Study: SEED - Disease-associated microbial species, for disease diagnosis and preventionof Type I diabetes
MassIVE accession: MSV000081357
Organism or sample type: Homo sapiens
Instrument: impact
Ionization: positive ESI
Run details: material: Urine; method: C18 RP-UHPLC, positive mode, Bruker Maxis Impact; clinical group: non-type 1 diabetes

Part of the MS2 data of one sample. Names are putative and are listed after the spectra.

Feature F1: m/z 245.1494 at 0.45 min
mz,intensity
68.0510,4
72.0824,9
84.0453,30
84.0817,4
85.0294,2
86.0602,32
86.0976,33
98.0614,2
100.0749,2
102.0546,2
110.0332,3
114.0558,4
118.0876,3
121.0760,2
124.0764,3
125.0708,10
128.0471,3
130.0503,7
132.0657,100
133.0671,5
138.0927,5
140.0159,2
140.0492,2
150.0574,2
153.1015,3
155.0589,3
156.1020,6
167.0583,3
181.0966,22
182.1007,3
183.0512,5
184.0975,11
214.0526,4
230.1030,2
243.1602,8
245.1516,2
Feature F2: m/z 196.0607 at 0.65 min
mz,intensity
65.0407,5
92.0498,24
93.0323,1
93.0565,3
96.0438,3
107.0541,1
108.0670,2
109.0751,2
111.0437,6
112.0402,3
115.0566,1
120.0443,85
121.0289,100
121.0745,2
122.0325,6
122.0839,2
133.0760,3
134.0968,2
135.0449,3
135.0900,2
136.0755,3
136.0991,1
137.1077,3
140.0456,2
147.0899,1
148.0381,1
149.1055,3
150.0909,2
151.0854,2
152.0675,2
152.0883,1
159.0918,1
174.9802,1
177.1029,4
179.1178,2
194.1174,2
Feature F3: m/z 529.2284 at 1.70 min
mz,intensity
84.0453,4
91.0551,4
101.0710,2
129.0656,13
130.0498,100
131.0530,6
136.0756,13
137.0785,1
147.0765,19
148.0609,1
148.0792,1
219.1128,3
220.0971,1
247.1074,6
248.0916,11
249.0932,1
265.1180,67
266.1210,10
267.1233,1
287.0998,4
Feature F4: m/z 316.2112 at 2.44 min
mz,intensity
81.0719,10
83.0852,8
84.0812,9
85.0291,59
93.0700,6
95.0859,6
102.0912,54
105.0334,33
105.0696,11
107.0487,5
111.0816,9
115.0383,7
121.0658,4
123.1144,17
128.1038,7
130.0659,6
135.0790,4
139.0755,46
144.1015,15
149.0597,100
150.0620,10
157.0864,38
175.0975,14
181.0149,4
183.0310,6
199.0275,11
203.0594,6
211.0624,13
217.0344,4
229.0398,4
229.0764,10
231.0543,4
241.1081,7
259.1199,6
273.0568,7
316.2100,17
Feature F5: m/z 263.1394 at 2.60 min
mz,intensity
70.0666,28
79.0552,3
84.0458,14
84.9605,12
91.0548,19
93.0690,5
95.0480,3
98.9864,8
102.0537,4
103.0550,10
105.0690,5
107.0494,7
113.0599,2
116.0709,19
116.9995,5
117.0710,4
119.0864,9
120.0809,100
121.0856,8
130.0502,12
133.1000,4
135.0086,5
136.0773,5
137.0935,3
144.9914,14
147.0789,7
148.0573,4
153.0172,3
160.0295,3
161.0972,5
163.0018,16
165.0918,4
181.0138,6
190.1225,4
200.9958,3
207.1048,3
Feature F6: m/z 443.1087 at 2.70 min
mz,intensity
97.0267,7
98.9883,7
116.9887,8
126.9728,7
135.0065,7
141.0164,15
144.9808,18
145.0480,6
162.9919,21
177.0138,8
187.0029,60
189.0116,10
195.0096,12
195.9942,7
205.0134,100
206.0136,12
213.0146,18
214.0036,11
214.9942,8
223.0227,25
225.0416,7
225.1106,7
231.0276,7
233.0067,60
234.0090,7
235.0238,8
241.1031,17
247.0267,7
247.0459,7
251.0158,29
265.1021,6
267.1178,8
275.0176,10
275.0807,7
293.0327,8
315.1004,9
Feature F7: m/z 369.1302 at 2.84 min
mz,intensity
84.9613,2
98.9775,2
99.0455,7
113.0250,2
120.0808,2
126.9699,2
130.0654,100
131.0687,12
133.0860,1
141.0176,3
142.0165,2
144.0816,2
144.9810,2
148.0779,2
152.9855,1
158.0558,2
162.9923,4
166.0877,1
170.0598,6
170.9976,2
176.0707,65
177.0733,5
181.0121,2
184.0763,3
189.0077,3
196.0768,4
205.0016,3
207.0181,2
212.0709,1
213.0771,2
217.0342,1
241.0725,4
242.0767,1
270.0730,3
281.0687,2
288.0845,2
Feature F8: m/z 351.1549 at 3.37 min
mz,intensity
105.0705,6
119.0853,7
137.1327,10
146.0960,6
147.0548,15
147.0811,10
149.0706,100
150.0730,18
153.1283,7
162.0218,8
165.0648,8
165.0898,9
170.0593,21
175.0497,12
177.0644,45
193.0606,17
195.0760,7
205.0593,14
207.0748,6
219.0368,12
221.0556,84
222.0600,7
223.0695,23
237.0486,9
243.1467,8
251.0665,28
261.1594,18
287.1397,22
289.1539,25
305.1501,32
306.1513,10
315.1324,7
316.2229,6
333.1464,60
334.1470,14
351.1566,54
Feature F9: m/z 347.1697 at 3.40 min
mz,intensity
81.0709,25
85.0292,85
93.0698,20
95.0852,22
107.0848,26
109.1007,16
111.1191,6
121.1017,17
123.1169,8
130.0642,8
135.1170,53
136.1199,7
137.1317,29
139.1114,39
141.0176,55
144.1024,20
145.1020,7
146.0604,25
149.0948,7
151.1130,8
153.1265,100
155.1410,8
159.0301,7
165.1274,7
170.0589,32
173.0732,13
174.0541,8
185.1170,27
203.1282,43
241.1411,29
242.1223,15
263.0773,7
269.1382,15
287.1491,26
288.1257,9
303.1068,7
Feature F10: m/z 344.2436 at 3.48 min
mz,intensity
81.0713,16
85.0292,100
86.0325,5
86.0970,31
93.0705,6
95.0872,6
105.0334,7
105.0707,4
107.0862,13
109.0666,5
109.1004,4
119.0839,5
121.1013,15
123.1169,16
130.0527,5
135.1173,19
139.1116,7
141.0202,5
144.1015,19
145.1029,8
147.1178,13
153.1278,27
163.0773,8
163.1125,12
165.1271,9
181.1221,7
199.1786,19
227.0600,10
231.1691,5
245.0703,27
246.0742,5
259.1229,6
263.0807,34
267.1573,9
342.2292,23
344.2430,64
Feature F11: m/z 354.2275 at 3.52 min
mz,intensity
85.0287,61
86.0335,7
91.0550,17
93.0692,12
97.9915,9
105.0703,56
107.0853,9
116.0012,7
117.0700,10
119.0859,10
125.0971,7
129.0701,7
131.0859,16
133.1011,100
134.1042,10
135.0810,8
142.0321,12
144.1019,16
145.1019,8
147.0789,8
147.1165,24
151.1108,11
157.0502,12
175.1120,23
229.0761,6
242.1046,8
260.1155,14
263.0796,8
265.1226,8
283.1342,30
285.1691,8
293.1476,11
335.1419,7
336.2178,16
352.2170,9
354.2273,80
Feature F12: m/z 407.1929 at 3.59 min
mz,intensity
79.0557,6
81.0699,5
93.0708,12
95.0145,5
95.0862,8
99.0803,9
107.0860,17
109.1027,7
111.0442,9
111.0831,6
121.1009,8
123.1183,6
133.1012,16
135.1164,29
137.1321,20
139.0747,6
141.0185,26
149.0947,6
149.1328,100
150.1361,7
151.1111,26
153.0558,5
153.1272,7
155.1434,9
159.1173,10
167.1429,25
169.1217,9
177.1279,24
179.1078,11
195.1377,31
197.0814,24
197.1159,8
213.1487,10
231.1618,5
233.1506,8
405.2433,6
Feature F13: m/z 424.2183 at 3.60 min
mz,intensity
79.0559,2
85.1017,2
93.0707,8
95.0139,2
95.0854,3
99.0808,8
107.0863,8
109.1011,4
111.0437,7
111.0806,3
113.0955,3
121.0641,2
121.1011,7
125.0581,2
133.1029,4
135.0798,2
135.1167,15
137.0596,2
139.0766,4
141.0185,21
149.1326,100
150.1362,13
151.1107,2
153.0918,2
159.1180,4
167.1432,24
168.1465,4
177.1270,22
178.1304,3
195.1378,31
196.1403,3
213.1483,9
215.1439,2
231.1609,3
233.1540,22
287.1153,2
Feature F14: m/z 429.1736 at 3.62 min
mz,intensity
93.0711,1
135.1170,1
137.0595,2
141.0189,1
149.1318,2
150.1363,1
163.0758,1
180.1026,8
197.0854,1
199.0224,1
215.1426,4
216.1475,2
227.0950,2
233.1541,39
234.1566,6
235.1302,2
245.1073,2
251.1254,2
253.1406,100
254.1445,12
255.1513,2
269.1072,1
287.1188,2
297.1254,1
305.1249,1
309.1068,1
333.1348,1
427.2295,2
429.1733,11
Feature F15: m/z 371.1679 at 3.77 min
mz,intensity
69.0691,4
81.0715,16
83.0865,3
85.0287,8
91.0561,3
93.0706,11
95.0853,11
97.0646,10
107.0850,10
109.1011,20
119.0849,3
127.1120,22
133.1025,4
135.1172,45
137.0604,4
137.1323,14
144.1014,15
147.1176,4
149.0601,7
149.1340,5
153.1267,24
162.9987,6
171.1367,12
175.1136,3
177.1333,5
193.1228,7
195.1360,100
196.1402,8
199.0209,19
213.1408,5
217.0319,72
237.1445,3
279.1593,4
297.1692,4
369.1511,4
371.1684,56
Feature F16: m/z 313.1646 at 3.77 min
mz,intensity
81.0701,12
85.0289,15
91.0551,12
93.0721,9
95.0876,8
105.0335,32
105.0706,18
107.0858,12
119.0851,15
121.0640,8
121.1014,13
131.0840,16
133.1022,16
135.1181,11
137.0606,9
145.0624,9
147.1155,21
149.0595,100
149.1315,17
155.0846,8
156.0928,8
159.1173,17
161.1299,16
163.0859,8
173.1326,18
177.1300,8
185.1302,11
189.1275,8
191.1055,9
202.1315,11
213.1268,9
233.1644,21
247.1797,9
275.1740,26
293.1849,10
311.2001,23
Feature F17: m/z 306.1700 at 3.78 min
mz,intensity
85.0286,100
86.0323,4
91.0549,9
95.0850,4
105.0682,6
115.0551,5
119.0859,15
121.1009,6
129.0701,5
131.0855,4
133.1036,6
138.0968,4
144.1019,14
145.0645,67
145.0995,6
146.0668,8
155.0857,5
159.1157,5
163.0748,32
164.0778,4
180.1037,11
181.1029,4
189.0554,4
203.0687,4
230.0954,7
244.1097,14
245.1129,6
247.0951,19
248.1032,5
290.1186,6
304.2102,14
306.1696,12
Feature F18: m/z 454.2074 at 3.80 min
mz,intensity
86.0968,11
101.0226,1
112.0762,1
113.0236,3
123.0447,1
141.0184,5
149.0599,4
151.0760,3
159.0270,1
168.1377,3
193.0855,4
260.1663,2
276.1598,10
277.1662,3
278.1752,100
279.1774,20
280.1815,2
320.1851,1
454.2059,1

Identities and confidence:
F1 (245.1494): C11H21N2O4+; most likely C11H20N2O4 as [M+H]+. No structure assigned. Likely class: Carboxylic acids and derivatives.
Possible structures for C11H20N2O4 [M+H]+ (probability): isoleucyl-hydroxyproline, CCC(C)C(N)C(=O)N1CC(O)CC1C(=O)O: 0.15; CC(C)CC(N)C(=O)N1CC(O)CC1C(=O)O: 0.11; not listed: 0.74
Peak formulas, by exact mass: 84.0453 C4H6NO+; 86.0602 C4H8NO+; 125.0708 C6H9N2O+; 130.0503 C5H8NO3+; 132.0657 C5H10NO3+; 156.1020 C8H14NO2+ loss of C3H7NO2; 181.0966 C9H13N2O2+ loss of C2H8O2; 184.0975 C9H14NO3+ loss of C2H7NO; 245.1516 C11H21N2O4+ precursor
F2 (196.0607): C9H10NO4+; most likely C9H9NO4 as [M+H]+. No structure assigned. Likely class: Benzene and substituted derivatives.
Possible structures for C9H9NO4 [M+H]+ (probability): Salicyluric acid, O=C(O)CNC(=O)c1ccccc1O: 0.09; 4-Hydroxyhippuric acid, O=C(O)CNC(=O)c1ccc(O)cc1: 0.05; m-Hydroxyhippuric acid, O=C(O)CNC(=O)c1cccc(O)c1: 0.04; not listed: 0.82
Peak formulas, by exact mass: 92.0498 C6H6N+; 111.0437 C6H7O2+ loss of C3H3NO2; 120.0443 C7H6NO+ loss of C2H4O3; 121.0289 C7H5O2+ loss of C2H5NO2
F3 (529.2284): Ion formula C26H33N4O8+; adduct and structure open. Likely class: Carboxylic acids and derivatives.
Peak formulas, by exact mass: 84.0453 C4H6NO+; 129.0656 C5H9N2O2+; 130.0498 C5H8NO3+; 136.0756 C8H10NO+; 147.0765 C5H11N2O3+; 247.1074 C13H15N2O3+; 248.0916 C13H14NO4+; 265.1180 C13H17N2O4+
F4 (316.2112): [M+H]+ of CAR 9:1;O, C16H29NO5 (rule-based lipid annotation). Only the carbons, unsaturation and extra oxygens of the chain are known.
Peak formulas, by exact mass: 83.0852 C6H11+; 84.0812 C5H10N+; 85.0291 C4H5O2+; 93.0700 C7H9+; 95.0859 C7H11+; 102.0912 C5H12NO+; 105.0334 C7H5O+; 105.0696 C8H9+; 107.0487 C7H7O+; 115.0383 C5H7O3+; 121.0658 C8H9O+; 130.0659 C9H8N+; 139.0755 C8H11O2+; 144.1015 C7H14NO2+; 149.0597 C9H9O2+; 157.0864 C8H13O3+; 175.0975 C8H15O4+; 316.2100 C16H30NO5+ precursor
F5 (263.1394): C14H19N2O3+; most likely C14H18N2O3 as [M+H]+. No structure assigned. Likely class: Carboxylic acids and derivatives.
Peak formulas, by exact mass: 91.0548 C7H7+; 93.0690 C7H9+; 103.0550 C8H7+; 105.0690 C8H9+; 107.0494 C7H7O+; 116.0709 C5H10NO2+; 119.0864 C9H11+; 120.0809 C8H10N+; 130.0502 C5H8NO3+
F6 (443.1087): No annotation.
F7 (369.1302): C16H21N2O8+; most likely C16H17NO8 as [M+NH4]+. No structure assigned.
Possible structures for C16H17NO8 [M+NH4]+ (probability): O=C(O)Cc1cn(C2OC(C(=O)O)C(O)C(O)C2O)c2ccccc12 (in silico): 0.13; Indolylacetylglucuronide, O=C(Cc1c[nH]c2ccccc12)OC1OC(C(=O)O)C(O)C(O)C1O: 0.05; not listed: 0.82
Peak formulas, by exact mass: 130.0654 C9H8N+; 170.0598 C11H8NO+; 176.0707 C10H10NO2+; 196.0768 C13H10NO+
F8 (351.1549): Ion formula C17H23N2O6+; adduct and structure open.
Peak formulas, by exact mass: 105.0705 C8H9+; 119.0853 C9H11+; 137.1327 C10H17+; 146.0960 C10H12N+; 147.0548 C8H7N2O+; 147.0811 C10H11O+; 149.0706 C8H9N2O+; 153.1283 C10H17O+; 170.0593 C11H8NO+; 175.0497 C9H7N2O2+; 193.0606 C9H9N2O3+; 195.0760 C9H11N2O3+; 221.0556 C10H9N2O4+; 251.0665 C11H11N2O5+; 261.1594 C15H21N2O2+ loss of C2H2O4; 287.1397 C16H19N2O3+ loss of CH2O2 + H2O; 289.1539 C16H21N2O3+ loss of CH2O3; 305.1501 C16H21N2O4+ loss of CH2O2; 333.1464 C17H21N2O5+ loss of H2O; 351.1566 C17H23N2O6+ precursor
F9 (347.1697): Ion formula C16H27O8+; adduct and structure open.
Peak formulas, by exact mass: 81.0709 C6H9+; 85.0292 C4H5O2+; 93.0698 C7H9+; 95.0852 C7H11+; 107.0848 C8H11+; 109.1007 C8H13+; 121.1017 C9H13+; 123.1169 C9H15+; 135.1170 C10H15+; 137.1317 C10H17+; 139.1114 C9H15O+; 141.0176 C6H5O4+; 145.1020 C11H13+; 153.1265 C10H17O+; 165.1274 C11H17O+; 185.1170 C10H17O3+; 203.1282 C10H19O4+; 263.0773 C10H15O8+ loss of C6H12; 269.1382 C14H21O5+ loss of C2H6O3; 287.1491 C14H23O6+ loss of C2H4O2; 303.1068 C13H19O8+ loss of C3H8
F10 (344.2436): CAR 11:1;O, C18H33NO5, [M+H]+; acylcarnitine by its class-specific fragments. The places of the oxygens and of any double bond are not determined.
Peak formulas, by exact mass: 85.0292 C4H5O2+; 86.0970 C5H12N+; 93.0705 C7H9+; 105.0334 C7H5O+; 105.0707 C8H9+; 107.0862 C8H11+; 109.1004 C8H13+; 121.1013 C9H13+; 123.1169 C9H15+; 135.1173 C10H15+; 139.1116 C9H15O+; 144.1015 C7H14NO2+; 147.1178 C11H15+; 153.1278 C10H17O+; 163.1125 C11H15O+; 165.1271 C11H17O+; 181.1221 C11H17O2+; 344.2430 C18H34NO5+ precursor
F11 (354.2275): Lipid: CAR 12:3;O (C19H31NO5, [M+H]+). Only the carbons, unsaturation and extra oxygens of the chain are known.
Peak formulas, by exact mass: 85.0287 C4H5O2+; 91.0550 C7H7+; 93.0692 C7H9+; 105.0703 C8H9+; 107.0853 C8H11+; 117.0700 C9H9+; 119.0859 C9H11+; 125.0971 C8H13O+; 129.0701 C10H9+; 131.0859 C10H11+; 133.1011 C10H13+; 135.0810 C9H11O+; 144.1019 C7H14NO2+; 145.1019 C11H13+; 147.1165 C11H15+; 157.0502 C7H9O4+; 175.1120 C12H15O+; 285.1691 C15H25O5+ loss of C4H7N; 336.2178 C19H30NO4+ loss of H2O; 354.2273 C19H32NO5+ precursor
F12 (407.1929): C18H31O10+; most likely C18H30O10 as [M+H]+. No structure assigned.
Peak formulas, by exact mass: 81.0699 C6H9+; 93.0708 C7H9+; 95.0862 C7H11+; 99.0803 C6H11O+; 107.0860 C8H11+; 111.0442 C6H7O2+; 121.1009 C9H13+; 133.1012 C10H13+; 135.1164 C10H15+; 137.1321 C10H17+; 139.0747 C8H11O2+; 141.0185 C6H5O4+; 149.1328 C11H17+; 151.1111 C10H15O+; 153.1272 C10H17O+; 155.1434 C10H19O+; 159.1173 C12H15+; 167.1429 C11H19O+; 169.1217 C10H17O2+; 177.1279 C12H17O+; 179.1078 C11H15O2+; 195.1377 C12H19O2+; 197.0814 C10H13O4+; 213.1487 C12H21O3+
F13 (424.2183): C18H34NO10+; most likely C18H30O10 as [M+NH4]+. No structure assigned.
Peak formulas, by exact mass: 93.0707 C7H9+; 99.0808 C6H11O+; 107.0863 C8H11+; 111.0437 C6H7O2+; 121.1011 C9H13+; 135.1167 C10H15+; 141.0185 C6H5O4+; 149.1326 C11H17+; 159.1180 C12H15+; 167.1432 C11H19O+; 177.1270 C12H17O+; 195.1378 C12H19O2+; 213.1483 C12H21O3+; 233.1540 C15H21O2+
F14 (429.1736): C18H30NaO10+; most likely C18H30O10 as [M+Na]+. No structure assigned.
Peak formulas, by exact mass: 215.1426 C15H19O+; 233.1541 C15H21O2+; 253.1406 C12H22NaO4+; 429.1733 C18H30NaO10+ precursor
F15 (371.1679): C16H28NaO8+; most likely C16H28O8 as [M+Na]+. No structure assigned.
Peak formulas, by exact mass: 85.0287 C4H5O2+; 93.0706 C7H9+; 95.0853 C7H11+; 97.0646 C6H9O+; 107.0850 C8H11+; 109.1011 C8H13+; 127.1120 C8H15O+; 135.1172 C10H15+; 137.1323 C10H17+; 147.1176 C11H15+; 149.0601 C9H9O2+; 153.1267 C10H17O+; 193.1228 C12H17O2+; 195.1360 C10H20NaO2+; 199.0209 C6H8NaO6+; 217.0319 C6H10NaO7+; 279.1593 C16H23O4+ loss of H5NaO4; 297.1692 C16H25O5+ loss of H3NaO3; 371.1684 C16H28NaO8+ precursor
F16 (313.1646): Ion formula C16H25O6+; adduct and structure open.
Peak formulas, by exact mass: 81.0701 C6H9+; 85.0289 C4H5O2+; 91.0551 C7H7+; 105.0335 C7H5O+; 105.0706 C8H9+; 107.0858 C8H11+; 119.0851 C9H11+; 121.0640 C8H9O+; 121.1014 C9H13+; 133.1022 C10H13+; 137.0606 C8H9O2+; 149.0595 C9H9O2+; 159.1173 C12H15+; 173.1326 C13H17+; 189.1275 C13H17O+; 213.1268 C15H17O+
F17 (306.1700): Ion formula C17H24NO4+; adduct and structure open.
Peak formulas, by exact mass: 85.0286 C4H5O2+; 91.0549 C7H7+; 95.0850 C7H11+; 115.0551 C9H7+; 119.0859 C9H11+; 121.1009 C9H13+; 129.0701 C10H9+; 131.0855 C10H11+; 144.1019 C7H14NO2+; 145.0645 C10H9O+; 155.0857 C12H11+; 163.0748 C10H11O2+; 244.1097 C15H16O3+•; 306.1696 C17H24NO4+ precursor
F18 (454.2074): C22H32NO9+; most likely C22H31NO9 as [M+H]+. No structure assigned. Likely class: Organooxygen compounds.
Possible structures for C22H31NO9 [M+H]+ (probability): O=C(O)C1OC(Oc2cc(CCCCC(=O)N3CCCCC3)ccc2O)C(O)C(O)C1O (in silico): 0.12; O=C(O)C1OC(Oc2ccc(CCCCC(=O)N3CCCCC3)cc2O)C(O)C(O)C1O (in silico): 0.10; not listed: 0.78
Peak formulas, by exact mass: 86.0968 C5H12N+; 141.0184 C6H5O4+; 149.0599 C9H9O2+; 276.1598 C16H22NO3+; 278.1752 C16H24NO3+; 454.2059 C22H32NO9+ precursor
